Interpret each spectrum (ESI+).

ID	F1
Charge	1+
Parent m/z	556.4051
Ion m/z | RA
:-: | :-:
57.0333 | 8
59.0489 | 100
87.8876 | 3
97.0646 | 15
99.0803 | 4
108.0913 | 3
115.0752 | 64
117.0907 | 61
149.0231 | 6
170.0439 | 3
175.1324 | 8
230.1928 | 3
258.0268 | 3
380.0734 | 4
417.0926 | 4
Likely formula C27H54O10 ([M+NH4]+, ion C27H58NO10+). Likely class: Organooxygen compounds. Confidence 0.95. It comes off at 14.7 min.
Chance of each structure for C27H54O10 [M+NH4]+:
CC(O)COC(C)COC(C)COC(C)COC(C)COC(C)COC(C)COC(C)COCC1CO1 (in silico): 11%
CC(CO)OCC(C)OCC(C)OCC(C)OCC(C)OCC(C)OCC(C)OCC(C)OCC1CO1 (in silico): 3%
something else: 86%
Peaks:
57.0333 = C3H5O+
59.0489 = C3H7O+
97.0646 = C6H9O+
115.0752 = C6H11O2+
117.0907 = C6H13O2+
149.0231 = C8H5O3+
175.1324 = C9H19O3+

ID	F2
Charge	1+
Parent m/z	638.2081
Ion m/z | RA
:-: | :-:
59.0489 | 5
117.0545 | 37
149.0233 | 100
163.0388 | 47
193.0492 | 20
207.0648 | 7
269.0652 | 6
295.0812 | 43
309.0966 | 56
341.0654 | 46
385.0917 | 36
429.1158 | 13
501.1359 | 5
Ion formula C29H36NO15+; adduct and structure open. Confidence 0.97. It comes off at 14.5 min.
Peaks:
59.0489 = C3H7O+
117.0545 = C5H9O3+
149.0233 = C8H5O3+
163.0388 = C9H7O3+
193.0492 = C10H9O4+
207.0648 = C11H11O4+
269.0652 = C12H13O7+
295.0812 = C14H15O7+
309.0966 = C15H17O7+
341.0654 = C18H13O7+
385.0917 = C20H17O8+

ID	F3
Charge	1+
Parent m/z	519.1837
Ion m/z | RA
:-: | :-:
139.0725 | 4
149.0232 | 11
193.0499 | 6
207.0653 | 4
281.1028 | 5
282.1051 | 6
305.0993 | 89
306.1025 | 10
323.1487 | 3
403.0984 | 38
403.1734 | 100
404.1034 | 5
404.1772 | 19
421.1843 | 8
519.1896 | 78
Likely formula C24H32O11 ([M+Na]+, ion C24H32NaO11+). Likely class: Carboxylic acids and derivatives. Confidence 0.97. It comes off at 14.5 min.
Peaks:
149.0232 = C8H5O3+
193.0499 = C10H9O4+
281.1028 = C14H17O6+
305.0993 = C14H18NaO6+
403.1734 = C20H28NaO7+
519.1896 = precursor

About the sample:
Source given for the study: environmental samples
Instrument: Q Exactive
Preparation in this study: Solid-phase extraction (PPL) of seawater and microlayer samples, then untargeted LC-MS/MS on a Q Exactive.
Setting: seaspray mesocosm
Material: filter
Extract: solid-phase extraction (PPL)
Study: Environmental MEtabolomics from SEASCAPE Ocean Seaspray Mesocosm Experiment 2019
